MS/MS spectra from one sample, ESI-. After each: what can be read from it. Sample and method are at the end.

{"title": 1, "prec_mz": 393.1716, "charge_state": "1-", "peaks": [[325.184, 100, "C18H29O3S- (loss of CHNaO2)"]]}
-> C19H30NaO5S-; most likely C18H30O3S as [M-H+HCOONa]-. No structure assigned. Likely class: Benzene and substituted derivatives. Another ion of the same compound would help confirm this. Eluted at 2.1 min. CE 30.

{"title": 2, "prec_mz": 608.3208, "charge_state": "1-", "peaks": [[279.233, 100, "C18H31O2-"], [476.278, 17, "C23H43NO7P-"], [152.995, 16, "C3H6O5P-"], [518.288, 8, "C25H45NO8P- (loss of C3H6O3)"], [268.059, 7, "C8H15NO7P-"], [196.038, 6, "C5H11NO5P-"], [608.319, 6, "C28H51NO11P- (precursor)"], [238.049, 5, "C7H13NO6P-"]]}
-> The ion is C28H51NO11P-. Another ion of the same compound would help confirm this. Eluted at 2.2 min. CE 30.

{"title": 3, "prec_mz": 632.3177, "charge_state": "1-", "peaks": [[112.985, 100, "C2H2NaO4-"], [279.233, 6, "C18H31O2-"]]}
-> The ion is C28H52NNaO11P-. Another ion of the same compound would help confirm this. Eluted at 2.2 min. CE 30.

{"title": 4, "prec_mz": 433.2362, "charge_state": "1-", "peaks": [[152.996, 100, "C3H6O5P-"], [78.959, 6, "O3P-"], [171.006, 6, "C3H8O6P-"]]}
-> The ion is C21H38O7P-. Likely class: Glycerophospholipids. May be an in-source fragment. Eluted at 2.2 min. CE 30.

{"title": 5, "prec_mz": 504.3098, "charge_state": "1-", "peaks": [[279.233, 100, "C18H31O2-"]]}
-> C25H47NO7P-; most likely C25H48NO7P as [M-H]-. No structure assigned. Likely class: Glycerophospholipids. Eluted at 2.2 min. CE 30.
Ranked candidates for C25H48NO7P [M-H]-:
  0.13 CCCCCC=CCC=CCCCCCCCC(=O)OCC(O)COP(=O)(O)OCCN(C)C (in silico)
  0.13 CCCCCC=CCC=CCCCCCCCC(=O)OC(CO)COP(=O)(O)OCCN(C)C
  0.74 not listed

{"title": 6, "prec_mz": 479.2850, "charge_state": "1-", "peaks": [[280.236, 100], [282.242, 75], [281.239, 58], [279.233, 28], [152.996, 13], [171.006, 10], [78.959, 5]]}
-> Not annotated. Eluted at 2.5 min. CE 30.

{"title": 7, "prec_mz": 407.2930, "charge_state": "1-", "peaks": [[145.062, 100, "C5H9N2O3-"], [127.051, 98, "C5H7N2O2-"], [345.291, 83, "C22H37N2O- (loss of CH2O3)"], [407.292, 76, "C23H39N2O4- (precursor)"], [128.035, 13, "C5H6NO3-"], [389.281, 11, "C23H37N2O3- (loss of H2O)"], [278.249, 8, "C18H32NO-"], [363.302, 7, "C22H39N2O2- (loss of CO2)"], [109.041, 6, "C5H5N2O-"], [101.072, 5, "C4H9N2O-"]]}
-> The ion is C23H39N2O4-. Likely class: Carboxylic acids and derivatives. Eluted at 2.5 min. CE 30.

{"title": 8, "prec_mz": 464.2795, "charge_state": "1-", "peaks": [[267.233, 100, "C17H31O2-"]]}
-> Level 3: LPE 17:1 | C22H44NO7P | [M-H]-. Eluted at 2.7 min. CE 30.

{"title": 9, "prec_mz": 623.3212, "charge_state": "1-", "peaks": [[152.996, 100, "C3H6O5P-"], [485.283, 99], [623.321, 98, "C29H52O12P- (precursor)"], [307.264, 86, "C20H35O2-"], [486.286, 84, "C25H42O9-•"], [315.048, 52, "C9H16O10P-"], [148.831, 49], [241.011, 38, "C6H10O8P-"], [148.840, 37], [102.956, 36], [148.820, 31], [148.850, 26], [223.001, 23, "C6H8O7P-"], [148.811, 17]]}
-> LPI 20:2, C29H53O12P, [M-H]-; lysophosphatidylinositol by its class-specific fragments. Eluted at 2.7 min. CE 30.

{"title": 10, "prec_mz": 395.2912, "charge_state": "1-", "peaks": [[145.061, 100, "C5H9N2O3-"], [127.051, 96, "C5H7N2O2-"], [333.291, 90, "C21H37N2O- (loss of CH2O3)"], [395.293, 59, "C22H39N2O4- (precursor)"], [146.938, 24], [116.928, 18], [128.035, 17, "C5H6NO3-"], [266.249, 15, "C17H32NO-"], [377.280, 12, "C22H37N2O3- (loss of H2O)"], [351.302, 8, "C21H39N2O2- (loss of CO2)"], [95.034, 7], [102.855, 7], [375.918, 7]]}
-> C22H39N2O4-; most likely C22H40N2O4 as [M-H]-. No structure assigned. Likely class: Carboxylic acids and derivatives. Eluted at 2.8 min. CE 30.

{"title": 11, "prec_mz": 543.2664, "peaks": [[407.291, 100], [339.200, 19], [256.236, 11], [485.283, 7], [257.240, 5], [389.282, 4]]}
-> No confident match or formula. Eluted at 2.9 min. CE 30.

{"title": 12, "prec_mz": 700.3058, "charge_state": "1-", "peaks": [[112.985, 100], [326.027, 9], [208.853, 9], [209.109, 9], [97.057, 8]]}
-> Unassigned. Eluted at 3.1 min. CE 30.

{"title": 13, "prec_mz": 383.2913, "charge_state": "1-", "peaks": [[321.291, 100, "C20H37N2O- (loss of CH2O3)"], [127.051, 98, "C5H7N2O2-"], [145.062, 96, "C5H9N2O3-"], [383.291, 72, "C21H39N2O4- (precursor)"], [254.249, 29, "C16H32NO-"], [128.035, 13, "C5H6NO3-"], [365.281, 11, "C21H37N2O3- (loss of H2O)"], [339.301, 9, "C20H39N2O2- (loss of CO2)"], [109.041, 6, "C5H5N2O-"], [101.072, 5, "C4H9N2O-"]]}
-> The ion is C21H39N2O4-. Likely class: Carboxylic acids and derivatives. Eluted at 3.2 min. CE 30.

{"title": 14, "prec_mz": 634.3333, "charge_state": "1-", "peaks": [[112.985, 100, "C2H2NaO4-"], [281.248, 6, "C18H33O2-"]]}
-> The ion is C28H54NNaO11P-. Another ion of the same compound would help confirm this. Eluted at 3.4 min. CE 30.

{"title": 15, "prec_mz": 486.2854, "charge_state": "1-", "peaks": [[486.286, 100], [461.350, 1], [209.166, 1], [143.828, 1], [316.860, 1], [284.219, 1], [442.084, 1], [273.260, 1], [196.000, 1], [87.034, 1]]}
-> Not annotated. Eluted at 3.5 min. CE 30.

{"title": 16, "prec_mz": 325.2743, "charge_state": "1-", "peaks": [[325.274, 100, "C20H37O3- (precursor)"], [307.264, 16, "C20H35O2- (loss of H2O)"], [295.264, 6, "C19H35O2- (loss of CH2O)"], [133.070, 2], [90.087, 2], [97.897, 2], [230.875, 1]]}
-> The ion is C20H37O3-. Eluted at 3.5 min. CE 30.
Ranked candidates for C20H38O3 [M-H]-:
  0.20 18-(oxiran-2-yl)octadecanoic acid, O=C(O)CCCCCCCCCCCCCCCCCC1CO1
  0.80 not listed

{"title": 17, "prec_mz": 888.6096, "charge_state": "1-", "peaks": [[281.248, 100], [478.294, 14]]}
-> No annotation. Eluted at 3.5 min. CE 30.

{"title": 18, "prec_mz": 504.3092, "charge_state": "1-", "peaks": [[307.264, 100, "C20H35O2-"]]}
-> Level 3: LPE 20:2 | C25H48NO7P | [M-H]-. Eluted at 3.8 min. CE 30.

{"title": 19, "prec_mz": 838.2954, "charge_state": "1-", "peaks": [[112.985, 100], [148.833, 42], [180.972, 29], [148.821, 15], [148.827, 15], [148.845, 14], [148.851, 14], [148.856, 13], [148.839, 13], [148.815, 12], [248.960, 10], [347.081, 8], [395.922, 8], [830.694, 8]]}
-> No confident match or formula. Eluted at 4.0 min. CE 30.

{"title": 20, "prec_mz": 462.2985, "charge_state": "1-", "peaks": [[462.299, 100, "C23H45NO6P- (precursor)"], [196.038, 68, "C5H11NO5P-"], [265.253, 34, "C18H33O-"], [140.011, 24, "C2H7NO4P-"], [78.959, 16, "O3P-"], [397.936, 14], [186.830, 13], [401.213, 12], [204.911, 12], [206.759, 11]]}
-> The ion is C23H45NO6P-. Likely class: Glycerophospholipids. Eluted at 4.4 min. CE 30.

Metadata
Species: Helicoverpa armigera
Instrument: Thermo Fusion Tribrid Orbitrap
Run details: material: whole larvae; treatment: artificial diet (control); medium: artificial diet; method: negative mode; time: early response (0.5-6 h); chromatography: Reversed phase; ACQUITY UPLC HSS T3 (100 x 2.1mm,1.8um)
Title: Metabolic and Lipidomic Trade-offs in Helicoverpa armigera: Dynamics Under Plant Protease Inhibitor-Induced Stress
